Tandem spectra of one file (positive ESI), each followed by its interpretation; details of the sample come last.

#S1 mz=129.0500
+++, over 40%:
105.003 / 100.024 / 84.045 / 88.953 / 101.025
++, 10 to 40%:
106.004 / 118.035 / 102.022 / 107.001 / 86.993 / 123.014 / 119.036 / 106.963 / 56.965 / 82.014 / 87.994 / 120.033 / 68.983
Unknown. Retention time: 0.4 min.

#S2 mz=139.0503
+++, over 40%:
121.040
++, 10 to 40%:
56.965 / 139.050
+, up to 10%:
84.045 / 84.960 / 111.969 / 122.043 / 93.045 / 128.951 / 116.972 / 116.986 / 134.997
Likely formula C6H6N2O2 ([M+H]+, ion C6H7N2O2+). Confidence 0.98. Retention time: 0.4 min.
Peaks: 139.050 = C6H7N2O2+ precursor | 121.040 = C6H5N2O+ (H2O lost) | 84.045 = C4H6NO+ (C2HNO lost)
Structure candidates for C6H6N2O2 [M+H]+, most likely first: Urocanic acid, O=C(O)C=Cc1cnc[nH]1: 28% | 2-methanimidoyl-1H-pyrrole-3-carboxylic acid, N=Cc1[nH]ccc1C(=O)O: 5% | 2-aminonicotinic acid, Nc1ncccc1C(=O)O: 5% | other: 62%

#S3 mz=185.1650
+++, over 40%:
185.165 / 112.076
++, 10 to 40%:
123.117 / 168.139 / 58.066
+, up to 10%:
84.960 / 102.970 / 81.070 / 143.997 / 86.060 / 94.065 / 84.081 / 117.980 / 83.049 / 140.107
Ion formula C10H21N2O+; adduct and structure open. Confidence 1.00. Retention time: 0.4 min.
Peaks: 185.165 = C10H21N2O+ precursor | 168.139 = C10H18NO+ (NH3 lost) | 123.117 = C9H15+ (CH6N2O lost) | 112.076 = C6H10NO+ (C4H11N lost) | 58.066 = C3H8N+ (C7H13NO lost)

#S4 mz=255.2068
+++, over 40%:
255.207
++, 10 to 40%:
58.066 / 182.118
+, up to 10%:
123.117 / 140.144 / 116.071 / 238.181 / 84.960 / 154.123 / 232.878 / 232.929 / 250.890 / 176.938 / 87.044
Ion formula C14H27N2O2+; adduct and structure open. Confidence 0.99. Retention time: 0.5 min.
Peaks: 255.207 = C14H27N2O2+ precursor | 238.181 = C14H24NO2+ (NH3 lost) | 182.118 = C10H16NO2+ (C4H11N lost) | 154.123 = C9H16NO+ (C5H11NO lost) | 140.144 = C9H18N+ (C5H9NO2 lost) | 123.117 = C9H15+ (C5H12N2O2 lost) | 116.071 = C5H10NO2+ (C9H17N lost) | 58.066 = C3H8N+ (C11H19NO2 lost)

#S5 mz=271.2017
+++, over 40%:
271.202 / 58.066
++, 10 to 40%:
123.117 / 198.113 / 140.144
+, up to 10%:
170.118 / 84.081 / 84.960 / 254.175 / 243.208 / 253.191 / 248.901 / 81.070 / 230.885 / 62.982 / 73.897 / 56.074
Likely formula C14H26N2O3 ([M+H]+, ion C14H27N2O3+). Confidence 0.86. Retention time: 0.5 min.
Peaks: 271.202 = C14H27N2O3+ precursor | 254.175 = C14H24NO3+ (NH3 lost) | 253.191 = C14H25N2O2+ (H2O lost) | 243.208 = C13H27N2O2+ (CO lost) | 198.113 = C10H16NO3+ (C4H11N lost) | 170.118 = C9H16NO2+ (C5H11NO lost) | 140.144 = C9H18N+ (C5H9NO3 lost) | 123.117 = C9H15+ (C5H12N2O3 lost) | 84.081 = C5H10N+ (C9H17NO3 lost) | 81.070 = C6H9+ (C8H18N2O3 lost) | 58.066 = C3H8N+

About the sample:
Source given for the study: environmental samples
Acquired on: Q Exactive
Preparation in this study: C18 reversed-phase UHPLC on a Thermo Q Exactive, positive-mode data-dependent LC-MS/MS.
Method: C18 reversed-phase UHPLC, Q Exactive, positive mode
Project: EMP 500 Metabolomics
